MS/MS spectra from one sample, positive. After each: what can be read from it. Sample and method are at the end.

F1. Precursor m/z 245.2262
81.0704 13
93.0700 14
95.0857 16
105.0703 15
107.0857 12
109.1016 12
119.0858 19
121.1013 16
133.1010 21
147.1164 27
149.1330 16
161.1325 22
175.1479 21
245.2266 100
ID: Ion formula C18H29+; adduct and structure open. tR 6.5 min.
Fragment ions: 81.0704: C6H9+; 93.0700: C7H9+; 95.0857: C7H11+; 105.0703: C8H9+; 107.0857: C8H11+; 109.1016: C8H13+; 119.0858: C9H11+; 121.1013: C9H13+; 133.1010: C10H13+; 147.1164: C11H15+ (C7H14 lost); 149.1330: C11H17+ (C7H12 lost); 161.1325: C12H17+ (C6H12 lost); 175.1479: C13H19+ (C5H10 lost); 245.2266: precursor

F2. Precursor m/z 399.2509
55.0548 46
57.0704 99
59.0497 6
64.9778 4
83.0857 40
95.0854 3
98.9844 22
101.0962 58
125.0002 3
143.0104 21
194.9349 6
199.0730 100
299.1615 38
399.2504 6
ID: Best structure, with high confidence: Tri(butoxyethyl)phosphate, CCCCOCCOP(=O)(OCCOCCCC)OCCOCCCC (C18H39O7P, [M+H]+). tR 6.5 min.
Fragment ions: 55.0548: C4H7+; 57.0704: C4H9+; 59.0497: C3H7O+; 83.0857: C6H11+; 98.9844: H4O4P+; 101.0962: C6H13O+; 143.0104: C2H8O5P+; 199.0730: C6H16O5P+; 299.1615: C12H28O6P+; 399.2504: precursor
Ranked candidates for C18H39O7P [M+H]+: 97% Tri(butoxyethyl)phosphate, CCCCOCCOP(=O)(OCCOCCCC)OCCOCCCC; 3% none of these

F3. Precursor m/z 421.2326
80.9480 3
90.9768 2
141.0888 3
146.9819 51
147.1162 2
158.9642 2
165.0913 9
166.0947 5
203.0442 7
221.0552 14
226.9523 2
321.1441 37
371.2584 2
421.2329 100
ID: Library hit: Tri(butoxyethyl)phosphate; C18H39O7P; [M+Na]+; O(CCCC)CCOP(=O)(OCCOCCCC)OCCOCCCC. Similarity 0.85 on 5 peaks. tR 6.5 min.
Fragment ions: 141.0888: C6H14NaO2+; 146.9819: C2H5NaO4P+; 203.0442: C6H13NaO4P+; 221.0552: C6H15NaO5P+; 321.1441: C12H27NaO6P+; 421.2329: precursor

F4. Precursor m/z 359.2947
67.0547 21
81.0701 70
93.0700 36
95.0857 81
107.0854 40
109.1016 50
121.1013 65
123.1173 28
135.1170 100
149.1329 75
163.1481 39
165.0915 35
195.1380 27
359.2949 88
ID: [M+H-H2O]+ of Lithocholic acid (C24H40O3); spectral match. CC(CCC(=O)O)C1CCC2C3CCC4CC(O)CCC4(C)C3CCC12C. tR 6.6 min.
Fragment ions: 67.0547: C5H7+; 81.0701: C6H9+; 93.0700: C7H9+; 95.0857: C7H11+; 107.0854: C8H11+; 109.1016: C8H13+; 121.1013: C9H13+; 123.1173: C9H15+; 135.1170: C10H15+; 149.1329: C11H17+; 163.1481: C12H19+; 195.1380: C12H19O2+; 359.2949: precursor

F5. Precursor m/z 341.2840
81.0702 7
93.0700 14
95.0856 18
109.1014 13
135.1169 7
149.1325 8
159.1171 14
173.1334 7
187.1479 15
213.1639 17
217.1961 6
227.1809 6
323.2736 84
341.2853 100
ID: Ion formula C24H37O+; adduct and structure open. tR 6.6 min.
Fragment ions: 81.0702: C6H9+; 93.0700: C7H9+; 95.0856: C7H11+; 109.1014: C8H13+; 135.1169: C10H15+; 149.1325: C11H17+; 159.1171: C12H15+; 173.1334: C13H17+; 187.1479: C14H19+; 213.1639: C16H21+; 217.1961: C16H25+; 323.2736: C24H35+ (H2O lost); 341.2853: precursor

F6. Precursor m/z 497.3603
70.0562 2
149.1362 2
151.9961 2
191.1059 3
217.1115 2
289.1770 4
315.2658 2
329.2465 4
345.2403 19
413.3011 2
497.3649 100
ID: Not annotated. tR 6.6 min.

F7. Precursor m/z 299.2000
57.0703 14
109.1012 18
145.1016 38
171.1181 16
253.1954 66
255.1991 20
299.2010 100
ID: Ion formula C20H27O2+; adduct and structure open. tR 6.6 min.
Fragment ions: 57.0703: C4H9+; 109.1012: C8H13+; 145.1016: C11H13+; 253.1954: C19H25+ (CH2O2 lost); 299.2010: precursor
Ranked candidates for C20H26O2 [M+H]+: 9% CC12C=CC3C(CCC4=C=CC(C(=O)O)CC43C)C1CCC2; 3% CC12CCCC1C1C=CC3=C(CC(=O)O)CC=CC3C1CC2; 88% none of these

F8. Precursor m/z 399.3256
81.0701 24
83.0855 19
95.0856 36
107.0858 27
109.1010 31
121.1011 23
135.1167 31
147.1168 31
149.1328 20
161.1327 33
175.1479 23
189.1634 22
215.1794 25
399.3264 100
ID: Ion C27H43O2+, likely [M+H-2H2O]+ of C27H46O4; structure open. tR 6.7 min.
Fragment ions: 81.0701: C6H9+; 83.0855: C6H11+; 95.0856: C7H11+; 107.0858: C8H11+; 109.1010: C8H13+; 121.1011: C9H13+; 135.1167: C10H15+; 147.1168: C11H15+; 149.1328: C11H17+; 161.1327: C12H17+; 175.1479: C13H19+; 189.1634: C14H21+; 215.1794: C16H23+; 399.3264: precursor
Ranked candidates: 21% 3beta,7beta-Dihydroxy-5beta-cholestan-26-oic acid, CC(CCCC(C)C1CCC2C3C(O)CC4CC(O)CCC4(C)C3CCC12C)C(=O)O as [M+H-2H2O]+; 20% 3-hydroxy-5-cholestenoic acid, CC(CCCC(C)C1CCC2C3CC=C4CC(O)CCC4(C)C3CCC12C)C(=O)O as [M+H-H2O]+; 59% none of these

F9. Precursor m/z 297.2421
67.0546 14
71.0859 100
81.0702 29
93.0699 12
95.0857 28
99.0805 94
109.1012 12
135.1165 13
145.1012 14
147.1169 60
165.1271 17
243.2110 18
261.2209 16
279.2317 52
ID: Ion formula C18H33O3+; adduct and structure open. tR 6.7 min.
Fragment ions: 67.0546: C5H7+; 71.0859: C5H11+; 81.0702: C6H9+; 93.0699: C7H9+; 95.0857: C7H11+; 99.0805: C6H11O+; 109.1012: C8H13+; 135.1165: C10H15+; 145.1012: C11H13+; 147.1169: C11H15+; 165.1271: C11H17O+; 243.2110: C18H27+ (3 H2O lost); 261.2209: C18H29O+ (2 H2O lost); 279.2317: C18H31O2+ (H2O lost)

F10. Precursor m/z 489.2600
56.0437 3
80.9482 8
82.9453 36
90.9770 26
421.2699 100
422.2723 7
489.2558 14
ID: No confident match or formula. tR 6.7 min.

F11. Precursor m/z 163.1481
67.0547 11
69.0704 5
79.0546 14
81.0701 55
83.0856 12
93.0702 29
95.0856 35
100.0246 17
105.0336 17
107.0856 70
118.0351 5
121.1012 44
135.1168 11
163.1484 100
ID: Ion formula C12H19+; adduct and structure open. tR 6.8 min.
Fragment ions: 67.0547: C5H7+ (C7H12 lost); 69.0704: C5H9+ (C7H10 lost); 79.0546: C6H7+ (C6H12 lost); 81.0701: C6H9+ (C6H10 lost); 83.0856: C6H11+ (C6H8 lost); 93.0702: C7H9+ (C5H10 lost); 95.0856: C7H11+ (C5H8 lost); 107.0856: C8H11+ (C4H8 lost); 121.1012: C9H13+ (C3H6 lost); 135.1168: C10H15+ (C2H4 lost); 163.1484: precursor

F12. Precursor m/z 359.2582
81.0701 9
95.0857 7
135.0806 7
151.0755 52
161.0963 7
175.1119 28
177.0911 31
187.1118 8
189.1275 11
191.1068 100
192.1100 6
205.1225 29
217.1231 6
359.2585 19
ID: Ion formula C23H35O3+; adduct and structure open. tR 6.8 min.
Fragment ions: 81.0701: C6H9+; 95.0857: C7H11+; 135.0806: C9H11O+; 151.0755: C9H11O2+; 161.0963: C11H13O+; 175.1119: C12H15O+; 177.0911: C11H13O2+; 187.1118: C13H15O+; 189.1275: C13H17O+; 191.1068: C12H15O2+; 205.1225: C13H17O2+; 217.1231: C14H17O2+; 359.2585: precursor

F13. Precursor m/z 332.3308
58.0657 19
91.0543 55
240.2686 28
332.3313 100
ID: Ion formula C23H42N+; adduct and structure open. Likely class: Benzene and substituted derivatives. tR 6.9 min.
Fragment ions: 58.0657: C3H8N+; 91.0543: C7H7+; 240.2686: C16H34N+ (C7H8 lost); 332.3313: precursor

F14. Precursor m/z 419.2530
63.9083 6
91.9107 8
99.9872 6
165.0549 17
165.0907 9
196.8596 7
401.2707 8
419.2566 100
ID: Unassigned. tR 6.9 min.

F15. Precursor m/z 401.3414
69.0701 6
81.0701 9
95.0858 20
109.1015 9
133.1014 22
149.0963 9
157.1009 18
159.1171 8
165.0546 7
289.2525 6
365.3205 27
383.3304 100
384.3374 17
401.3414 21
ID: Ion formula C27H45O2+; adduct and structure open. Likely class: Steroids and steroid derivatives. tR 6.9 min.
Fragment ions: 69.0701: C5H9+; 81.0701: C6H9+; 95.0858: C7H11+; 109.1015: C8H13+; 133.1014: C10H13+; 149.0963: C10H13O+; 157.1009: C12H13+; 159.1171: C12H15+; 289.2525: C20H33O+; 365.3205: C27H41+ (2 H2O lost); 383.3304: C27H43O+ (H2O lost); 401.3414: precursor

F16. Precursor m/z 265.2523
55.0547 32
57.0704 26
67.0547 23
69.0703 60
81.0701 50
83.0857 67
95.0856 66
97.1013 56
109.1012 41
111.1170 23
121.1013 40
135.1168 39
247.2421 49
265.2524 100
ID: C18H34O2, seen as [M+H-H2O]+: FA 18:1. tR 6.9 min.
Fragment ions: 55.0547: C4H7+; 57.0704: C4H9+; 67.0547: C5H7+; 69.0703: C5H9+; 81.0701: C6H9+; 83.0857: C6H11+; 95.0856: C7H11+; 97.1013: C7H13+; 109.1012: C8H13+; 111.1170: C8H15+; 121.1013: C9H13+; 135.1168: C10H15+; 247.2421: C18H31+ (H2O lost); 265.2524: precursor

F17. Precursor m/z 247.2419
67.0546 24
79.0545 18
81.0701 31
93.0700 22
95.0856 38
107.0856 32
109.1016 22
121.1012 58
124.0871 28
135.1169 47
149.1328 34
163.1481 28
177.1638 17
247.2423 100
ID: Ion formula C18H31+; adduct and structure open. tR 7.0 min.
Fragment ions: 67.0546: C5H7+; 79.0545: C6H7+; 81.0701: C6H9+; 93.0700: C7H9+; 95.0856: C7H11+; 107.0856: C8H11+; 109.1016: C8H13+; 121.1012: C9H13+; 135.1169: C10H15+; 149.1328: C11H17+ (C7H14 lost); 163.1481: C12H19+ (C6H12 lost); 177.1638: C13H21+ (C5H10 lost); 247.2423: precursor

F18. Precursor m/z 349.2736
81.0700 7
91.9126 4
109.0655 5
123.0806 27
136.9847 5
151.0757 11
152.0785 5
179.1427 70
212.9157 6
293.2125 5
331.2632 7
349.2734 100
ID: Ion formula C22H37O3+; adduct and structure open. tR 7.0 min.
Fragment ions: 81.0700: C6H9+; 109.0655: C7H9O+; 123.0806: C8H11O+; 151.0757: C9H11O2+; 179.1427: C12H19O+; 293.2125: C18H29O3+ (C4H8 lost); 331.2632: C22H35O2+ (H2O lost); 349.2734: precursor

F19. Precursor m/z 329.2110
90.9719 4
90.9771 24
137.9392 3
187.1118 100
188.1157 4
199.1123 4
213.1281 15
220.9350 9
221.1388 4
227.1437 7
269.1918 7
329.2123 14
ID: Ion C21H29O3+, likely [M+H]+ of C21H28O3; structure open. tR 7.0 min.
Fragment ions: 187.1118: C13H15O+; 213.1281: C15H17O+; 227.1437: C16H19O+; 329.2123: precursor
Ranked candidates for C21H28O3 [M+H]+: 49% methyl 7-oxodehydroabietate, COC(=O)C1(C)CCCC2(C)c3ccc(C(C)C)cc3C(=O)CC12; 14% COC(=O)C1(C)CCCC2(C)c3cc(O)c(C(C)C)cc3C=CC12; 6% C=C(C)c1cc(O)cc2c1CCC1C(C)(C(=O)OC)CCCC21C; 31% none of these

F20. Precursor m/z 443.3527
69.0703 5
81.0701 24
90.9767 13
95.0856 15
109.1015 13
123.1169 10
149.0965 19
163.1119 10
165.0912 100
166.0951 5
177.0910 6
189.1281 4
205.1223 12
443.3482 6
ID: Ion formula C29H47O3+; adduct and structure open. tR 7.1 min.
Fragment ions: 69.0703: C5H9+; 81.0701: C6H9+; 95.0856: C7H11+; 109.1015: C8H13+; 123.1169: C9H15+; 149.0965: C10H13O+; 163.1119: C11H15O+; 165.0912: C10H13O2+; 177.0910: C11H13O2+; 205.1223: C13H17O2+; 443.3482: precursor
Ranked candidates: 9% 13'-carboxy-alpha-tocopherol, Cc1c(C)c2c(c(C)c1O)CCC(C)(CCCC(C)CCCC(C)CCCC(C)C(=O)O)O2 as [M+H-H2O]+; 3% CC(C=O)=CCCC(C)CCCC(C)CCCC1(C)CCc2c(C)c(O)c(C)c(C)c2O1 as [M+H]+ (in silico); 88% none of these

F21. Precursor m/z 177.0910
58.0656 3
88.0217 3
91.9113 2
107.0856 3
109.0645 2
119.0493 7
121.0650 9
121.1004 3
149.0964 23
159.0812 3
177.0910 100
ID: Ion formula C11H13O2+; adduct and structure open. tR 7.1 min.
Fragment ions: 107.0856: C8H11+ (C3H2O2 lost); 109.0645: C7H9O+ (C4H4O lost); 119.0493: C8H7O+ (C3H6O lost); 121.0650: C8H9O+ (C3H4O lost); 121.1004: C9H13+ (C2O2 lost); 149.0964: C10H13O+ (CO lost); 159.0812: C11H11O+ (H2O lost); 177.0910: precursor

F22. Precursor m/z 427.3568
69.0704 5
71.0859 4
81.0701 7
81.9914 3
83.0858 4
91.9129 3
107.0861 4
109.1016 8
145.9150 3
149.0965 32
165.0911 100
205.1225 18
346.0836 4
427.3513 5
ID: Ion formula C29H47O2+; adduct and structure open. tR 7.1 min.
Fragment ions: 69.0704: C5H9+; 81.0701: C6H9+; 107.0861: C8H11+; 109.1016: C8H13+; 149.0965: C10H13O+; 165.0911: C10H13O2+; 205.1225: C13H17O2+

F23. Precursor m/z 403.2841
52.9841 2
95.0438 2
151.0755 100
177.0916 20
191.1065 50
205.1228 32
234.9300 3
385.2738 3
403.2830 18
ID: Ion formula C25H39O4+; adduct and structure open. tR 7.1 min.
Fragment ions: 151.0755: C9H11O2+; 177.0916: C11H13O2+; 191.1065: C12H15O2+; 205.1228: C13H17O2+; 403.2830: precursor

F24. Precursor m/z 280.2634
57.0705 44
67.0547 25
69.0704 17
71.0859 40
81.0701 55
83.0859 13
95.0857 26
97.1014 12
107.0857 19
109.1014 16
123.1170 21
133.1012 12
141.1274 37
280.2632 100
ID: Ion formula C18H34NO+; adduct and structure open. tR 7.2 min.
Fragment ions: 57.0705: C4H9+; 67.0547: C5H7+; 69.0704: C5H9+; 71.0859: C5H11+; 81.0701: C6H9+; 83.0859: C6H11+; 95.0857: C7H11+; 97.1014: C7H13+; 107.0857: C8H11+; 109.1014: C8H13+; 123.1170: C9H15+; 133.1012: C10H13+; 141.1274: C9H17O+; 280.2632: precursor

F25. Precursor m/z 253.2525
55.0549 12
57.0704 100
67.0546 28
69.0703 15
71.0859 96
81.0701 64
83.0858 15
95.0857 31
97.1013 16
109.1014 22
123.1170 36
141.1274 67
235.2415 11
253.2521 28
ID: Ion formula C17H33O+; adduct and structure open. tR 7.2 min.
Fragment ions: 55.0549: C4H7+; 57.0704: C4H9+; 67.0546: C5H7+; 69.0703: C5H9+; 71.0859: C5H11+; 81.0701: C6H9+; 83.0858: C6H11+; 95.0857: C7H11+; 97.1013: C7H13+; 109.1014: C8H13+; 123.1170: C9H15+; 141.1274: C9H17O+; 235.2415: C17H31+ (H2O lost); 253.2521: precursor

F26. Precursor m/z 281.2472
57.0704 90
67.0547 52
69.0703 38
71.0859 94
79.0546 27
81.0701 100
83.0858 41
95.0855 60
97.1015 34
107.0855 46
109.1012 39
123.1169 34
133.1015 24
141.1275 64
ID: Ion formula C18H33O2+; adduct and structure open. Likely class: Fatty Acyls. tR 7.2 min.
Fragment ions: 57.0704: C4H9+; 67.0547: C5H7+; 69.0703: C5H9+; 71.0859: C5H11+; 79.0546: C6H7+; 81.0701: C6H9+; 83.0858: C6H11+; 95.0855: C7H11+; 97.1015: C7H13+; 107.0855: C8H11+; 109.1012: C8H13+; 123.1169: C9H15+; 133.1015: C10H13+; 141.1275: C9H17O+

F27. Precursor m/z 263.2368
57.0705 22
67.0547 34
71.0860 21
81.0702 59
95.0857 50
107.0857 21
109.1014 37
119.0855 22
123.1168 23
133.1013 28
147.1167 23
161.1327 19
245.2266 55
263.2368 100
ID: Ion formula C18H31O+; adduct and structure open. tR 7.2 min.
Fragment ions: 57.0705: C4H9+; 67.0547: C5H7+; 71.0860: C5H11+; 81.0702: C6H9+; 95.0857: C7H11+; 107.0857: C8H11+; 109.1014: C8H13+; 119.0855: C9H11+; 123.1168: C9H15+; 133.1013: C10H13+; 147.1167: C11H15+; 161.1327: C12H17+; 245.2266: C18H29+ (H2O lost); 263.2368: precursor

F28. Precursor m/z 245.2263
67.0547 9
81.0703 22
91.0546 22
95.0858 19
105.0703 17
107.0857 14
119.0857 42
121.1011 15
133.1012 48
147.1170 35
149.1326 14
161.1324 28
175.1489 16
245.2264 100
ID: Ion formula C18H29+; adduct and structure open. tR 7.2 min.
Fragment ions: 67.0547: C5H7+; 81.0703: C6H9+; 91.0546: C7H7+; 95.0858: C7H11+; 105.0703: C8H9+; 107.0857: C8H11+; 119.0857: C9H11+; 121.1011: C9H13+; 133.1012: C10H13+; 147.1170: C11H15+ (C7H14 lost); 149.1326: C11H17+ (C7H12 lost); 161.1324: C12H17+ (C6H12 lost); 175.1489: C13H19+ (C5H10 lost); 245.2264: precursor

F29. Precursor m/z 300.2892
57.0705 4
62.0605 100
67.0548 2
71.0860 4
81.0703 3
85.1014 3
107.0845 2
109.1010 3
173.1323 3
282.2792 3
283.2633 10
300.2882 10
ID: Palmitoylethanolamide, C18H37NO2, [M+H]+, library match (level 2). SMILES CCCCCCCCCCCCCCCC(=O)NCCO Shorthand NAE 16:0. Chain, branch and double-bond positions are not determined. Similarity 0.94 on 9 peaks. tR 7.2 min.
Fragment ions: 57.0705: C4H9+; 62.0605: C2H8NO+; 67.0548: C5H7+; 71.0860: C5H11+; 81.0703: C6H9+; 85.1014: C6H13+; 109.1010: C8H13+; 282.2792: C18H36NO+ (H2O lost); 283.2633: C18H35O2+ (NH3 lost); 300.2882: precursor

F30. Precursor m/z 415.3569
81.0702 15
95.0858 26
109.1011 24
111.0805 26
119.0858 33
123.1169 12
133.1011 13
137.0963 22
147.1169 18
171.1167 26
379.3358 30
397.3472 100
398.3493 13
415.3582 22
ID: Ion C28H47O2+, likely [M+H]+ of C28H46O2; structure open. Likely class: Steroids and steroid derivatives. tR 7.4 min.
Fragment ions: 81.0702: C6H9+; 95.0858: C7H11+; 109.1011: C8H13+; 111.0805: C7H11O+; 119.0858: C9H11+; 123.1169: C9H15+; 133.1011: C10H13+; 137.0963: C9H13O+; 147.1169: C11H15+; 171.1167: C13H15+; 379.3358: C28H43+ (2 H2O lost); 397.3472: C28H45O+ (H2O lost); 415.3582: precursor

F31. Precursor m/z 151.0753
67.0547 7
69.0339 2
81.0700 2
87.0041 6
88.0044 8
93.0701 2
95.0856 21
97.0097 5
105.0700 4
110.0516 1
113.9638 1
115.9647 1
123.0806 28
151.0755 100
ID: Ion formula C9H11O2+; adduct and structure open. tR 7.4 min.
Fragment ions: 67.0547: C5H7+ (C4H4O2 lost); 69.0339: C4H5O+ (C5H6O lost); 81.0700: C6H9+ (C3H2O2 lost); 93.0701: C7H9+ (C2H2O2 lost); 95.0856: C7H11+ (C2O2 lost); 105.0700: C8H9+ (CH2O2 lost); 123.0806: C8H11O+ (CO lost); 151.0755: precursor

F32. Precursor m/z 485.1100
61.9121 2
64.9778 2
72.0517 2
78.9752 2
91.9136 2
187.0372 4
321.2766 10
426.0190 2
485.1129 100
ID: No annotation. tR 7.6 min.

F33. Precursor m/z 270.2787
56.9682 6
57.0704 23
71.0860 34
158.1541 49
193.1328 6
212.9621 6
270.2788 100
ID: Ion C17H36NO+, likely [M+H]+ of C17H35NO; structure open. tR 7.8 min.
Fragment ions: 57.0704: C4H9+; 71.0860: C5H11+; 158.1541: C9H20NO+; 270.2788: precursor
Ranked candidates for C17H35NO [M+H]+: 28% N,N-bis(2-ethylhexyl)formamide, CCCCC(CC)CN(C=O)CC(CC)CCCC; 6% N,N-dioctylformamide, CCCCCCCCN(C=O)CCCCCCCC; 4% N-octylnonanamide, CCCCCCCCNC(=O)CCCCCCCC; 62% none of these

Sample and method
Source: Rattus norvegicus
Mass spectrometer: Q Exactive
Preparation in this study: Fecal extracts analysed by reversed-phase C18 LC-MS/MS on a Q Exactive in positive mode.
Sample: material: feces; setting: normal light-dark cycle; treatment: prebiotic diet
Project: ONR Primary - Rat - fecal
